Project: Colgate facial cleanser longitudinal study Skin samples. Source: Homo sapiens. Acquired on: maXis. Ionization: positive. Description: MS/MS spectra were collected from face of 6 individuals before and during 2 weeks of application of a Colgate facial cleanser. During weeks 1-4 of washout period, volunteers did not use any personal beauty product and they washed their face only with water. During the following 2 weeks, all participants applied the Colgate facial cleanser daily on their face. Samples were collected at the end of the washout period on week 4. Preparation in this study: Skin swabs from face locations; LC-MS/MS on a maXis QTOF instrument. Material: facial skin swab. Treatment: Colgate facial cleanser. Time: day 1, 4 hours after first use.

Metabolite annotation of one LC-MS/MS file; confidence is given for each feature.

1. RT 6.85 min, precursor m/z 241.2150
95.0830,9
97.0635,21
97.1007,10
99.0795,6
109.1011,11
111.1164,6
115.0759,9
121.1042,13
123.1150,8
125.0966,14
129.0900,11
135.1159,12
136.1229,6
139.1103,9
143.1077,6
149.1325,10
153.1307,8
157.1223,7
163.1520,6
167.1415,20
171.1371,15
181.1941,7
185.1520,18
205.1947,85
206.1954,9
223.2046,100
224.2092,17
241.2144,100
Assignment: Ion C15H29O2+, likely [M+H]+ of C15H28O2; structure open.
Peaks: 97.0635 = C6H9O+; 97.1007 = C7H13+; 99.0795 = C6H11O+; 109.1011 = C8H13+; 111.1164 = C8H15+; 115.0759 = C6H11O2+; 125.0966 = C8H13O+; 129.0900 = C7H13O2+; 139.1103 = C9H15O+; 143.1077 = C8H15O2+ loss of C7H14; 157.1223 = C9H17O2+ loss of C6H12; 167.1415 = C11H19O+ loss of C4H10O; 171.1371 = C10H19O2+ loss of C5H10; 181.1941 = C13H25+ loss of C2H4O2; 185.1520 = C11H21O2+ loss of C4H8; 205.1947 = C15H25+ loss of 2 H2O; 223.2046 = C15H27O+ loss of H2O; 241.2144 = precursor

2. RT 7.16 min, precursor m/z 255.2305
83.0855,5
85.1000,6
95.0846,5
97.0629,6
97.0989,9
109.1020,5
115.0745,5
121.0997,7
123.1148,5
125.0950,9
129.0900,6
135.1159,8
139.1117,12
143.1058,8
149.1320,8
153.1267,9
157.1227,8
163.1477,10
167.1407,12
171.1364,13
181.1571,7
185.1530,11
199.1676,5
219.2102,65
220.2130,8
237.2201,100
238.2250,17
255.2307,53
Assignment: Ion formula C16H31O2+; adduct and structure open.
Peaks: 83.0855 = C6H11+; 85.1000 = C6H13+; 95.0846 = C7H11+; 109.1020 = C8H13+; 115.0745 = C6H11O2+; 121.0997 = C9H13+; 125.0950 = C8H13O+; 129.0900 = C7H13O2+; 135.1159 = C10H15+; 139.1117 = C9H15O+; 143.1058 = C8H15O2+; 153.1267 = C10H17O+; 157.1227 = C9H17O2+ loss of C7H14; 171.1364 = C10H19O2+ loss of C6H12; 181.1571 = C12H21O+ loss of C4H10O; 185.1530 = C11H21O2+ loss of C5H10; 199.1676 = C12H23O2+ loss of C4H8; 219.2102 = C16H27+ loss of 2 H2O; 237.2201 = C16H29O+ loss of H2O; 255.2307 = precursor

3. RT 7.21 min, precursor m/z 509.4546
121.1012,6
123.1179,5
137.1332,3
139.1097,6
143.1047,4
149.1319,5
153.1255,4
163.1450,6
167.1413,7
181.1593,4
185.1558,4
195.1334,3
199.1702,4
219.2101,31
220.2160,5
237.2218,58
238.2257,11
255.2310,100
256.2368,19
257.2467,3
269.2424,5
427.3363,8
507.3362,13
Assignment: Ion formula C32H61O4+; adduct and structure open.
Peaks: 121.1012 = C9H13+; 123.1179 = C9H15+; 149.1319 = C11H17+; 181.1593 = C12H21O+; 199.1702 = C12H23O2+; 219.2101 = C16H27+; 237.2218 = C16H29O+; 255.2310 = C16H31O2+

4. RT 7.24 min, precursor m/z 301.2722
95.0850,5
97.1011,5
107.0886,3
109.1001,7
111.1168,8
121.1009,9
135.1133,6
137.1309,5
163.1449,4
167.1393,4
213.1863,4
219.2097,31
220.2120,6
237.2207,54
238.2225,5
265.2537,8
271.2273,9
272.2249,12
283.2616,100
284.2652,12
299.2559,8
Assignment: Ion C18H37O3+, likely [M+H]+ of C18H36O3; structure open. Likely class: Fatty Acyls.
Peaks: 95.0850 = C7H11+; 97.1011 = C7H13+; 109.1001 = C8H13+; 111.1168 = C8H15+; 121.1009 = C9H13+; 219.2097 = C16H27+ loss of C2H10O3; 237.2207 = C16H29O+ loss of C2H8O2; 265.2537 = C18H33O+ loss of 2 H2O; 271.2273 = C16H31O3+ loss of C2H6; 283.2616 = C18H35O2+ loss of H2O
Structure candidates for C18H36O3 [M+H]+, most likely first: ethyl 16-hydroxyhexadecanoate, CCOC(=O)CCCCCCCCCCCCCCCO, p=0.06; ethyl 3-hydroxyhexadecanoate, CCCCCCCCCCCCCC(O)CC(=O)OCC, p=0.05; not listed, p=0.89

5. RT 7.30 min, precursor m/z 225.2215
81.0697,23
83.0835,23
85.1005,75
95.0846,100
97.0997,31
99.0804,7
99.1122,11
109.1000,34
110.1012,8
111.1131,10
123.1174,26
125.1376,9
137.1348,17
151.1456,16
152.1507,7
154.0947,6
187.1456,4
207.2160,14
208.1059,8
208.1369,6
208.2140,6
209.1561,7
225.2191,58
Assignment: Ion formula C15H29O+; adduct and structure open.
Peaks: 81.0697 = C6H9+; 85.1005 = C6H13+; 95.0846 = C7H11+; 97.0997 = C7H13+; 99.0804 = C6H11O+; 109.1000 = C8H13+; 123.1174 = C9H15+; 225.2191 = precursor

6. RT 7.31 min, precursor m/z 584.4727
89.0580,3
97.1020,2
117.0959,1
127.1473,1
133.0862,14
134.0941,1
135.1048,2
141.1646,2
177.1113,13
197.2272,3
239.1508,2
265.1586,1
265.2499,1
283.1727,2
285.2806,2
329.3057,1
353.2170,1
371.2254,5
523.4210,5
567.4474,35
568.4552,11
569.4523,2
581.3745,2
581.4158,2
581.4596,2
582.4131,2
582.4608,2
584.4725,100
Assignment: Ion C30H66NO9+, likely [M+NH4]+ of C30H62O9; structure open. Likely class: Organooxygen compounds.
Peaks: 97.1020 = C7H13+; 133.0862 = C6H13O3+; 141.1646 = C10H21+; 177.1113 = C8H17O4+; 197.2272 = C14H29+; 283.1727 = C12H27O7+; 285.2806 = C18H37O2+; 371.2254 = C16H35O9+; 523.4210 = C28H59O8+ loss of C2H7NO; 567.4474 = C30H63O9+ loss of NH3; 584.4725 = precursor
Structure candidates for C30H62O9 [M+NH4]+, most likely first: CCCCCCCCCCCCCCOCCOCCOCCOCCOCCOCCOCCOCCO, p=0.51; not listed, p=0.49

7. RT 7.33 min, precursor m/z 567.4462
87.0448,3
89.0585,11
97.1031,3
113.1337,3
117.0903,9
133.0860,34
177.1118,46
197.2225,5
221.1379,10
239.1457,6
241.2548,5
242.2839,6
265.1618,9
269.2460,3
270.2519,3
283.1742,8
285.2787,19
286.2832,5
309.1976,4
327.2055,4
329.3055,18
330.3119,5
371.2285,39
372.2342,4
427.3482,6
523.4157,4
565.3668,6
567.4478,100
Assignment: Ion C30H63O9+, likely [M+H]+ of C30H62O9; structure open. Likely class: Organooxygen compounds.
Peaks: 87.0448 = C4H7O2+; 89.0585 = C4H9O2+; 117.0903 = C6H13O2+; 133.0860 = C6H13O3+; 177.1118 = C8H17O4+; 221.1379 = C10H21O5+; 269.2460 = C17H33O2+; 283.1742 = C12H27O7+; 285.2787 = C18H37O2+; 329.3055 = C20H41O3+; 371.2285 = C16H35O9+; 523.4157 = C28H59O8+ loss of C2H4O; 567.4478 = precursor
Structure candidates for C30H62O9 [M+H]+, most likely first: CCCCCCCCCCCCCCOCCOCCOCCOCCOCCOCCOCCOCCO, p=0.49; not listed, p=0.51

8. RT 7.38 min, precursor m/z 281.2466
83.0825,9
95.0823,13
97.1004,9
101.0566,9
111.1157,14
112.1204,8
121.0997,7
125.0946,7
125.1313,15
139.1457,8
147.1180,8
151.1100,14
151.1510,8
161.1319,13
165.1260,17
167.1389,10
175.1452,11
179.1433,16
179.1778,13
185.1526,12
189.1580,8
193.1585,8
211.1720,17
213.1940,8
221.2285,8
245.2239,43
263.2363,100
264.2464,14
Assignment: Ion formula C18H33O2+; adduct and structure open.
Peaks: 97.1004 = C7H13+; 111.1157 = C8H15+; 121.0997 = C9H13+; 125.0946 = C8H13O+; 125.1313 = C9H17+; 165.1260 = C11H17O+; 179.1433 = C12H19O+; 179.1778 = C13H23+; 185.1526 = C11H21O2+ loss of C7H12; 193.1585 = C13H21O+ loss of C5H12O; 245.2239 = C18H29+ loss of 2 H2O; 263.2363 = C18H31O+ loss of H2O

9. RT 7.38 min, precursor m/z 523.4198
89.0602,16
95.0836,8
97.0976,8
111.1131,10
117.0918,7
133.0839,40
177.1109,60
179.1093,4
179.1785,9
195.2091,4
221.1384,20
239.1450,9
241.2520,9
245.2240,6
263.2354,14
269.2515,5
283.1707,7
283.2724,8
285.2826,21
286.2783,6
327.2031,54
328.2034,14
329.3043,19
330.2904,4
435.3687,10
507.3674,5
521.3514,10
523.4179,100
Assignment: Ion C28H59O8+, likely [M+H]+ of C28H58O8; structure open.
Peaks: 117.0918 = C6H13O2+; 179.1785 = C13H23+; 195.2091 = C14H27+; 241.2520 = C16H33O+; 245.2240 = C18H29+; 263.2354 = C18H31O+; 327.2031 = C14H31O8+; 329.3043 = C20H41O3+; 435.3687 = C24H51O6+ loss of C4H8O2; 523.4179 = precursor
Structure candidates for C28H58O8 [M+H]+, most likely first: CCCCCCCCCCCCCCOCCOCCOCCOCCOCCOCCOCCO, p=0.10; not listed, p=0.90

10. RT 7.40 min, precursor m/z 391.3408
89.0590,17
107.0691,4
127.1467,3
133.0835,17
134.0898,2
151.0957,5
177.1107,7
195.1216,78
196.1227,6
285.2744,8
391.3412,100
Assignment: Ion C22H47O5+, likely [M+H]+ of C22H46O5; structure open. Likely class: Organooxygen compounds.
Peaks: 107.0691 = C4H11O3+; 127.1467 = C9H19+; 151.0957 = C6H15O4+; 195.1216 = C8H19O5+; 391.3412 = precursor
Structure candidates for C22H46O5 [M+H]+, most likely first: 2-[2-[2-(2-tetradecoxyethoxy)ethoxy]ethoxy]ethanol, CCCCCCCCCCCCCCOCCOCCOCCOCCO, p=0.48; not listed, p=0.52

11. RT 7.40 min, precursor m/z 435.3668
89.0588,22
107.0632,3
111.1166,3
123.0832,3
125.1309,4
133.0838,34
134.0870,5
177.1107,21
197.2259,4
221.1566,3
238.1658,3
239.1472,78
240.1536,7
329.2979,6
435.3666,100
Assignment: Ion C24H51O6+, likely [M+H]+ of C24H50O6; structure open. Likely class: Organooxygen compounds.
Peaks: 125.1309 = C9H17+; 197.2259 = C14H29+; 239.1472 = C10H23O6+; 435.3666 = precursor
Structure candidates for C24H50O6 [M+H]+, most likely first: CCCCCCCCCCCCCCOCCOCCOCCOCCOCCO, p=0.47; not listed, p=0.53

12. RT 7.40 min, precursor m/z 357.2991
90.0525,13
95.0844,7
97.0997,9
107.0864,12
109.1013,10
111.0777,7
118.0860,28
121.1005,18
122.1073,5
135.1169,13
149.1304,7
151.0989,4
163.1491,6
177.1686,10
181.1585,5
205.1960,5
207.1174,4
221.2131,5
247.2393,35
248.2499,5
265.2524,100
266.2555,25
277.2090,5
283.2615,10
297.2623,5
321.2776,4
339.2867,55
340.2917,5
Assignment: Ion C21H41O4+, likely [M+H]+ of C21H40O4; structure open. Likely class: Glycerolipids.
Peaks: 95.0844 = C7H11+; 107.0864 = C8H11+; 109.1013 = C8H13+; 121.1005 = C9H13+; 135.1169 = C10H15+; 163.1491 = C12H19+; 181.1585 = C12H21O+; 265.2524 = C18H33O+ loss of C3H8O3; 283.2615 = C18H35O2+ loss of C3H6O2; 321.2776 = C21H37O2+ loss of 2 H2O; 339.2867 = C21H39O3+ loss of H2O
